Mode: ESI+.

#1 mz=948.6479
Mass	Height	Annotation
466.317	100.0	C26H44NO6+
448.304	24.7
488.296	22.6
467.318	21.8
412.283	21.1
483.344	18.7
448.353	14.2	C26H46N3O3+
468.318	12.8
931.628	12.8	C52H87N2O12+
247.090	11.6
873.361	11.0
445.756	10.3
510.329	10.2
700.229	9.7
413.294	9.3	C29H37N2+
813.454	9.2
505.254	9.0
933.609	9.0
Annotation?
The ion is C52H90N3O12+. This ion alone may not settle the call. Retention 5.0 min.

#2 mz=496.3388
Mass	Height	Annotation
184.072	100.0
104.105	17.4
86.095	10.8
338.295	10.4
451.178	10.2
125.001	9.5	C2H6O4P+
382.184	8.7
87.098	8.3
166.060	8.3
341.260	8.3
120.973	8.0
223.101	7.8
269.071	7.8
320.973	7.8
331.211	7.8
317.192	7.7
180.085	7.5
185.080	7.5	C9H13O4+
Best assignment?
The ion is C24H51NO7P+. Class: Glycerophospholipids. Retention 6.5 min.

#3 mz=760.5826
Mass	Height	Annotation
184.075	100.0
175.102	11.2
473.220	10.6
185.076	10.5
335.778	9.9
524.259	9.0
249.185	8.7	C16H25O2+
351.280	8.5
433.304	8.5
317.330	8.2
536.109	8.2
611.272	8.2
601.189	8.1
669.801	8.1
222.891	8.0
513.091	8.0
578.534	8.0
331.178	7.8
Which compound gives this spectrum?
PC 34:1, C42H82NO8P, [M+H]+; phosphatidylcholine by its class-specific fragments. Retention 6.5 min.

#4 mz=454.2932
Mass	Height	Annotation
313.273	100.0	C19H37O3+
282.279	31.5	C18H36NO+
314.275	23.1
98.984	13.6	H4O4P+
109.099	8.9
95.085	7.6	C7H11+
140.067	7.1
313.324	7.1
141.047	6.2
97.101	6.0	C7H13+
135.115	6.0
367.403	6.0
81.071	5.9
274.864	5.8
352.253	5.8
123.117	5.7	C9H15+
199.012	5.7
155.007	5.5
What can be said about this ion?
Fragments are those of a lysophosphatidylethanolamine. Mass fits LPE 16:0, C21H44NO7P, as [M+H]+. Retention 6.8 min.

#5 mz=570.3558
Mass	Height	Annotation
184.072	100.0
125.000	19.0	C2H6O4P+
86.094	13.0
185.076	11.9
175.092	8.4
249.131	8.1
140.114	7.7
220.089	7.7
389.297	6.8
125.021	6.6
231.187	6.5
277.169	6.5
104.107	6.3	C5H14NO+
109.029	6.2	C6H5O2+
329.213	6.2
404.216	6.0
130.174	5.9
253.142	5.9	C14H21O4+
Best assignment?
[M+H]+ of LPC 22:5, C30H52NO7P (rule-based lipid annotation). Retention 6.8 min.

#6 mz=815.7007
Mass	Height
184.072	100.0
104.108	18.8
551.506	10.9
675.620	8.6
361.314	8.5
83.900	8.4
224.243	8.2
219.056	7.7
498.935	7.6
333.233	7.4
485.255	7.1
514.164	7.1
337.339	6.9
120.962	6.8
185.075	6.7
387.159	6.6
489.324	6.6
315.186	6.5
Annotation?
Level 3: SM 42:1;O2 | C47H95N2O6P | [M+H]+. Only the total of carbons and double bonds is known. Retention 7.0 min.

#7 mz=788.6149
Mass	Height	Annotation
184.073	100.0
185.076	13.3
786.600	9.7
310.372	9.2
164.014	8.9
373.203	8.7
125.012	8.5
185.100	8.5
450.339	8.5
184.147	8.0
264.271	8.0
504.295	8.0
517.414	7.9
134.077	7.6
243.138	7.4	C16H19O2+
135.080	7.1	C9H11O+
62.977	7.0
326.935	7.0
Annotation?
Lipid: PC 36:1 (C44H86NO8P, [M+H]+). Retention 7.0 min.

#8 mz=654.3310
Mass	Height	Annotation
267.123	100.0	C15H15N4O+
323.185	92.4	C19H23N4O+
581.238	41.5	C31H30FN8O3+
471.234	38.9
415.176	36.6
433.184	28.1	C28H22FN4+
637.301	27.7	C35H38FN8O3+
527.299	23.6	C32H39N4O3+
489.246	15.7	C32H30FN4+
268.127	14.0
638.302	13.9	C34H37FN9O3+
582.246	13.3	C31H31FN8O3+•
163.111	12.3
324.191	11.2
219.173	10.3
259.170	10.0
525.181	9.3	C27H22FN8O3+
149.061	8.7
What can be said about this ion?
The ion is best explained as C35H41FN9O3+. Retention 8.6 min.

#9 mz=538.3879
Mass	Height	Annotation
397.366	100.0	C25H49O3+
398.369	53.0
264.271	34.5
98.981	16.8
253.275	11.3
366.376	10.2
266.275	9.9
97.103	9.0
137.130	8.7
202.117	8.3
305.238	8.3
89.977	8.2
536.577	8.2
280.263	8.1	C18H34NO+
115.072	7.9
217.127	7.8
337.211	7.8
399.382	7.8	C25H51O3+
Which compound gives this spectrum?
Lipid: LPE 22:0 (C27H56NO7P, [M+H]+). Retention 8.8 min.

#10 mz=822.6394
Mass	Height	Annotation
184.072	100.0
822.639	63.9	C48H89NO7P+ (precursor)
305.982	20.3
264.263	17.8
126.052	17.2
283.998	15.8
186.072	14.4
227.193	14.2
354.944	13.7
574.547	13.0
124.998	12.0
549.324	11.9
86.096	11.7	C5H12N+
185.073	11.7
725.547	11.6	C42H78O7P+
554.244	11.1
764.618	10.9
405.335	10.7	C26H45O3+
Annotation?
Level 3: PC O-40:5 | C48H88NO7P | [M+H]+. Retention 8.9 min.

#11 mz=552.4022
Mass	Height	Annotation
411.384	100.0	C26H51O3+
412.388	38.9
549.339	33.5
380.386	21.3	C25H50NO+
198.046	17.1
167.070	16.0	C9H11O3+
251.093	15.7
413.394	14.6
79.054	14.3	C6H7+
95.087	14.3
438.216	13.6
550.627	13.6
153.165	13.3	C11H21+
229.001	12.2
298.318	11.8
90.917	11.3
233.129	11.3	C11H22O3P+
275.138	11.1
Which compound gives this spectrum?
Lipid: LPE 23:0 (C28H58NO7P, [M+H]+). Branching and the place of the chain on the backbone are not determined. Retention 9.4 min.

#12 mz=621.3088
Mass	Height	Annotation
509.183	100.0	C25H35O7P2+
279.113	70.0
271.202	56.3
223.051	54.4	C11H12O3P+
335.178	39.2
453.121	36.2	C21H27O7P2+
510.194	31.9	C25H36O7P2+•
565.242	27.9
215.142	21.6	C15H19O+
280.117	20.7
397.059	17.0	C17H19O7P2+
621.311	16.9	C33H51O7P2+ (precursor)
297.122	15.9
213.163	15.2	C16H21+
147.117	13.6	C11H15+
566.249	13.2
241.063	12.3	C11H14O4P+
619.484	11.8
What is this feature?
C33H51O7P2+; most likely C33H50O7P2 as [M+H]+. No structure assigned. Class: Benzene and substituted derivatives. Retention 9.8 min.
Chance of each structure for C33H50O7P2 [M+H]+: CC(C)(C)c1ccc(OP2OCC3(CO2)COP(=O)(Oc2ccc(C(C)(C)C)cc2C(C)(C)C)OC3)c(C(C)(C)C)c1 (0.30) | CC(C)(C)c1ccc(OP2(=O)OCC3(CO2)COP(=O)(c2ccc(C(C)(C)C)cc2C(C)(C)C)OC3)c(C(C)(C)C)c1 (in silico) (0.04) | none of these (0.66)

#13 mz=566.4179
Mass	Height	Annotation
425.399	100.0	C27H53O3+
248.127	83.5	C14H18NO3+
266.141	41.0
202.122	25.4	C13H16NO+
267.143	24.3
230.117	15.4	C14H16NO2+
220.133	15.2	C13H18NO2+
249.132	14.3
175.112	12.3	C12H15O+
111.114	11.0
426.398	9.6
141.130	8.9
111.087	8.7
135.115	8.7
564.593	8.7
119.045	8.5
119.085	8.5	C9H11+
563.364	8.5
Identity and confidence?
lysophosphatidylethanolamine; LPE 24:0; C29H60NO7P; [M+H]+. Retention 9.9 min.

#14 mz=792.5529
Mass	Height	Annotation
184.072	100.0
651.536	36.9	C43H71O4+
185.074	19.1
495.574	16.0
653.550	15.3	C43H73O4+
652.534	14.1
607.385	14.0
494.567	12.2	C34H72N+
341.303	11.2	C21H41O3+
789.614	11.0
258.230	10.9
385.283	10.9
789.929	10.9
101.941	10.7
413.294	10.5
449.389	10.4
519.286	10.4	C29H44O6P+
455.516	10.1
Best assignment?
Tentative composition C45H79NO8P+. Class: Glycerophospholipids. Retention 11.3 min.

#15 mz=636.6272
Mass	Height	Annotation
264.267	100.0	C18H34N+
282.277	27.5
252.269	16.0	C17H34N+
266.278	14.5
265.267	12.7
602.594	12.2
618.622	12.0
250.252	11.9	C17H32N+
264.118	11.6
265.308	11.0
292.261	10.5
93.075	10.3
138.839	10.3
253.274	10.3
121.104	9.6
190.095	9.4
622.646	9.1
165.162	8.9
Identity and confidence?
ceramide; Cer 18:1;O2/23:0; C41H81NO3; [M+H]+. Retention 12.3 min.

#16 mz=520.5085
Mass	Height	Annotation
264.268	100.0	C18H34N+
252.267	33.8	C17H34N+
265.272	33.4
282.281	25.7
506.531	12.3
268.295	11.7
410.446	11.7
256.261	10.5
109.126	9.2
465.241	9.2
503.429	9.2
121.063	9.0
111.119	8.9
270.283	8.9
250.256	8.6
271.316	8.5
448.497	8.5
86.092	8.4
Identity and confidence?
Level 3: Cer 18:1;O2/16:0 | C34H67NO3 | [M+H-H2O]+. Retention 12.9 min.

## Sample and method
Study organism: Pseudomonas aeruginosa group
MS platform: maXis
Material: sputum culture in artificial CF medium
Setting: pH 7
Study: WinCF pH Experiments
